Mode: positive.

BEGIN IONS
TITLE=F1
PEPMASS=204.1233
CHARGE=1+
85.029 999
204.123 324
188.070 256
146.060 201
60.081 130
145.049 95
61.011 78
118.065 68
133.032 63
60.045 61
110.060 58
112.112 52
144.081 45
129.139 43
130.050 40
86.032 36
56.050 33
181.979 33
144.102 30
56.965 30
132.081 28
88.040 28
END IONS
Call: Assigned ions: 145.049 C6H9O4+, 118.065 C8H8N+, 110.060 C6H8NO+, 85.029 C4H5O2+, 60.081 C3H10N+, 60.045 C2H6NO+. Ion formula C9H18NO4+; adduct and structure open. Retention time: 94 s.

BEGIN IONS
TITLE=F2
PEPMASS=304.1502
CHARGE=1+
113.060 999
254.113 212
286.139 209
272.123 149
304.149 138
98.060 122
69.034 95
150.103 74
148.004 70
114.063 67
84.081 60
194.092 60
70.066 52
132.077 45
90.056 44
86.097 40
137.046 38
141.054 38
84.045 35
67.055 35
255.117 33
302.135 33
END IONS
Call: Assigned ions: 254.113 C11H16N3O4+, 113.060 C6H9O2+. C12H22N3O6+ fits the precursor and fragments; [M+H]+ of C12H21N3O6. Structure not assigned. Retention time: 99 s.

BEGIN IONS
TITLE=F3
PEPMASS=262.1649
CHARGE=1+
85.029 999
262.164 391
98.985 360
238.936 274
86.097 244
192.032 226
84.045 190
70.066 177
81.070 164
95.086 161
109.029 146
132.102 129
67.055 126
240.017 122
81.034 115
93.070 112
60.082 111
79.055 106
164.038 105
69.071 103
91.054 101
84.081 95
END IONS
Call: Assigned ions: 95.086 C7H11+, 86.097 C5H12N+, 85.029 C4H5O2+, 84.045 C4H6NO+, 81.070 C6H9+, 70.066 C4H8N+. Fragments are those of a acylcarnitine. Mass fits CAR 5:0;O, C12H23NO5, as [M+H]+. The places of the oxygens and of any double bond are not determined. Retention time: 102 s.

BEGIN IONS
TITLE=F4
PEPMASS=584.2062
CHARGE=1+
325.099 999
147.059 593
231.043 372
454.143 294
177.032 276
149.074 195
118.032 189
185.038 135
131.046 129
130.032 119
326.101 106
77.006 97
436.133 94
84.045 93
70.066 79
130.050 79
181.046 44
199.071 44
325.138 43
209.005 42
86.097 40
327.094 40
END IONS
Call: C21H38N5O10S2+; most likely C21H37N5O10S2 as [M+H]+. No structure assigned. Retention time: 102 s.
Candidates for C21H37N5O10S2 [M+H]+, with the chance of each: CC(C)(CO)C(O)C(=O)NCCC(=O)NCCSSCC(NC(=O)CCC(N)C(=O)O)C(=O)NCC(=O)O (in silico) (23%) | other (77%)

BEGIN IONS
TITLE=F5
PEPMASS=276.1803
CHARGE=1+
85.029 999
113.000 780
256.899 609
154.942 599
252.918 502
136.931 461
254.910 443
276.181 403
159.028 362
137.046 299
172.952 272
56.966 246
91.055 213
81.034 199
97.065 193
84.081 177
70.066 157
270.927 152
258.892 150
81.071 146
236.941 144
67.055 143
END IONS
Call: Fragment formulas: 137.046 C4H9O5+, 85.029 C4H5O2+. Lipid: CAR 6:0;O (C13H25NO5, [M+H]+). Only the carbons, unsaturation and extra oxygens of the chain are known. Retention time: 107 s.

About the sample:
Organism or sample type: Mus musculus
Instrument: Q Exactive
Latitude and longitude as deposited: 35.19 N, 97.44 W
Method: C8 column, positive mode, Q Exactive
Material: heart slices
Extract: methanol-water (1:1)
Data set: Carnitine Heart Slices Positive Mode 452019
